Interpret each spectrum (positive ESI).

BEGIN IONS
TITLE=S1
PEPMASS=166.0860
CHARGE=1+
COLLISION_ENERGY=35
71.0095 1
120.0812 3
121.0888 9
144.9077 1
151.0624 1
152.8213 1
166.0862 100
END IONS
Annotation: Ion formula C9H12NO2+; adduct and structure open. Estimated probability 0.98. tR 303 s.
Annotated peaks: 120.0812 = C8H10N+ loss of CH2O2 | 121.0888 = C8H11N+• | 151.0624 = C8H9NO2+• | 166.0862 = C9H12NO2+ precursor

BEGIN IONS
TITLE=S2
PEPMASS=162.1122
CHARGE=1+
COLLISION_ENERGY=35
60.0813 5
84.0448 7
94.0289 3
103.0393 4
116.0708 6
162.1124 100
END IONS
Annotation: Ion formula C7H16NO3+; adduct and structure open. Estimated probability 1.00. tR 313 s.
Annotated peaks: 60.0813 = C3H10N+ | 84.0448 = C4H6NO+ loss of C3H10O2 | 103.0393 = C4H7O3+ loss of C3H9N | 116.0708 = C5H10NO2+ loss of C2H6O | 162.1124 = C7H16NO3+ precursor

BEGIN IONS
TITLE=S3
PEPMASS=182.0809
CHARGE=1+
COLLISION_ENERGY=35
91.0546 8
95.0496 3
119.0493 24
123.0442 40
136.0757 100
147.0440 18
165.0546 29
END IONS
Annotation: Putatively Tyrosine (C9H11NO3, [M+H]+): NC(Cc1ccc(O)cc1)C(=O)O. Compound class: Organic acids and derivatives > Carboxylic acids and derivatives. tR 326 s.
Annotated peaks: 91.0546 = C7H7+ loss of C2H5NO3 | 95.0496 = C6H7O+ loss of C3H5NO2 | 119.0493 = C8H7O+ loss of CH5NO2 | 123.0442 = C7H7O2+ loss of C2H5NO | 136.0757 = C8H10NO+ loss of CH2O2 | 147.0440 = C9H7O2+ loss of H2O + NH3 | 165.0546 = C9H9O3+ loss of NH3

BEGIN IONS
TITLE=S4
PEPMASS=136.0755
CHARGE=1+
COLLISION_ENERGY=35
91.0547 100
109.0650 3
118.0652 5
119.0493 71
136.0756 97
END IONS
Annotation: Ion formula C8H10NO+; adduct and structure open. Estimated probability 1.00. tR 340 s.
Annotated peaks: 91.0547 = C7H7+ loss of CH3NO | 118.0652 = C8H8N+ loss of H2O | 119.0493 = C8H7O+ loss of NH3 | 136.0756 = C8H10NO+ precursor

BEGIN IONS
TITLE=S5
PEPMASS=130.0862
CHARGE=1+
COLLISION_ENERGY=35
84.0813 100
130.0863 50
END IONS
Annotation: C6H12NO2+; most likely C6H11NO2 as [M+H]+. No structure assigned. Likely class: Carboxylic acids and derivatives. Estimated probability 0.96. tR 323 s.
Chance of each structure for C6H11NO2 [M+H]+: Pipecolic acid, O=C(O)C1CCCCN1, p=9% | cycloleucine, NC1(C(=O)O)CCCC1, p=4% | not listed, p=87%
Annotated peaks: 84.0813 = C5H10N+ loss of CH2O2 | 130.0863 = C6H12NO2+ precursor

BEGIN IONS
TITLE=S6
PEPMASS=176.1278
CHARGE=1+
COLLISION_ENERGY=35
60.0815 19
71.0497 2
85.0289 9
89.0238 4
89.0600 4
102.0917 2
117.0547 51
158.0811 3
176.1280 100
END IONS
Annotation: Ion formula C8H18NO3+; adduct and structure open. Estimated probability 1.00. tR 343 s.
Chance of each structure for C8H18NO3 [M]+: (3-carboxy-3-methoxypropyl)-trimethylazanium, COC(CC[N+](C)(C)C)C(=O)O, p=14% | COC(=O)C(O)CC[N+](C)(C)C (in silico), p=6% | not listed, p=80%
Annotated peaks: 60.0815 = C3H10N+ | 71.0497 = C4H7O+ | 85.0289 = C4H5O2+ loss of C4H13NO | 89.0238 = C3H5O3+ loss of C5H13N | 89.0600 = C4H9O2+ loss of C4H9NO | 117.0547 = C5H9O3+ loss of C3H9N | 176.1280 = C8H18NO3+ precursor

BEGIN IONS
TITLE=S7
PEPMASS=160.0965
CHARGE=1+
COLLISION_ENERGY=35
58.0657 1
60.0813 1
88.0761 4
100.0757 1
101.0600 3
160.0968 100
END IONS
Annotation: Ion formula C7H14NO3+; adduct and structure open. Estimated probability 1.00. tR 330 s.
Annotated peaks: 58.0657 = C3H8N+ | 60.0813 = C3H10N+ | 88.0761 = C4H10NO+ loss of C3H4O2 | 100.0757 = C5H10NO+ loss of C2H4O2 | 101.0600 = C5H9O2+ loss of C2H5NO | 160.0968 = C7H14NO3+ precursor

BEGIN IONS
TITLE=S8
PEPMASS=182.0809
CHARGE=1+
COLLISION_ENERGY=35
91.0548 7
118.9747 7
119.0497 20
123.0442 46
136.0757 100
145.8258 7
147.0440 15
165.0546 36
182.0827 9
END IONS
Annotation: Best structure, with high confidence: Tyrosine, NC(Cc1ccc(O)cc1)C(=O)O (C9H11NO3, [M+H]+). Likely class: Carboxylic acids and derivatives. Estimated probability 0.91. tR 349 s.
Chance of each structure for C9H11NO3 [M+H]+: Tyrosine, NC(Cc1ccc(O)cc1)C(=O)O, p=91% | not listed, p=9%
Annotated peaks: 91.0548 = C7H7+ benzyl/tropylium | 119.0497 = C8H7O+ loss of CH5NO2 | 123.0442 = C7H7O2+ loss of C2H5NO | 136.0757 = C8H10NO+ tyrosine immonium | 147.0440 = C9H7O2+ loss of H2O + NH3 | 165.0546 = C9H9O3+ loss of NH3 | 182.0827 = C9H12NO3+ precursor

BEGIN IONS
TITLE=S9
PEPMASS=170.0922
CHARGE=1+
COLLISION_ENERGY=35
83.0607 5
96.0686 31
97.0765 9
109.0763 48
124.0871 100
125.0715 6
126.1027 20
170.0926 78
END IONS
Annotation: C7H12N3O2+; most likely C7H11N3O2 as [M+H]+. No structure assigned. Likely class: Carboxylic acids and derivatives. Estimated probability 1.00. tR 303 s.
Chance of each structure for C7H11N3O2 [M+H]+: 3-methylhistidine, Cn1cncc1CC(N)C(=O)O, p=39% | 1-Methyl-L-histidine, Cn1cnc(CC(N)C(=O)O)c1, p=19% | not listed, p=42%
Annotated peaks: 83.0607 = C4H7N2+ loss of C3H5NO2 | 97.0765 = C5H9N2+ loss of C2H3NO2 | 109.0763 = C6H9N2+ loss of CH3NO2 | 124.0871 = C6H10N3+ loss of CH2O2 | 125.0715 = C6H9N2O+ loss of CH3NO | 126.1027 = C6H12N3+ loss of CO2 | 170.0926 = C7H12N3O2+ precursor

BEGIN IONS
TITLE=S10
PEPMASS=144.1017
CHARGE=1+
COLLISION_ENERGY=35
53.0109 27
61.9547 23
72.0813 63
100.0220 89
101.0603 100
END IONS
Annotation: Ion formula C7H14NO2+; adduct and structure open. Estimated probability 0.98. tR 320 s.
Annotated peaks: 72.0813 = C4H10N+ loss of C3H4O2 | 101.0603 = C5H9O2+ loss of C2H5N

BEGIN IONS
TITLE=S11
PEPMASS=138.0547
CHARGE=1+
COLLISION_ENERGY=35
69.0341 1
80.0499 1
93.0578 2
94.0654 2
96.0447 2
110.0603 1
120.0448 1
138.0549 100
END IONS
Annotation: Ion formula C7H8NO2+; adduct and structure open. Likely class: Pyridines and derivatives. Estimated probability 1.00. tR 323 s.
Annotated peaks: 69.0341 = C4H5O+ loss of C3H3NO | 80.0499 = C5H6N+ loss of C2H2O2 | 93.0578 = C6H7N+• | 94.0654 = C6H8N+ loss of CO2 | 96.0447 = C5H6NO+ loss of C2H2O | 110.0603 = C6H8NO+ loss of CO | 120.0448 = C7H6NO+ loss of H2O | 138.0549 = C7H8NO2+ precursor

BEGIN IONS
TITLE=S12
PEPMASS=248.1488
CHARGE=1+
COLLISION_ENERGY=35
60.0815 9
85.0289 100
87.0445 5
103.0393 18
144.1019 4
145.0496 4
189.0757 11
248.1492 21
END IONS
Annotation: C11H21NO5, seen as [M+H]+: CAR 4:0;O. Class: acylcarnitine. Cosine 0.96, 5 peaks. tR 306 s.
Annotated peaks: 60.0815 = C3H10N+ | 85.0289 = C4H5O2+ | 103.0393 = C4H7O3+ | 144.1019 = C7H14NO2+ | 189.0757 = C8H13O5+ loss of C3H9N | 248.1492 = C11H22NO5+ precursor

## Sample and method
Species: Mus musculus
Mass spectrometer: Thermo Q Exactive Orbitrap
Run details: material: placenta; genotype: wild type; method: HILIC, polarity switching, 13C-glucose tracing; chromatography: HILIC; SeQuant ZIC-HILIC (150 x 2.1mm,5um)
Project: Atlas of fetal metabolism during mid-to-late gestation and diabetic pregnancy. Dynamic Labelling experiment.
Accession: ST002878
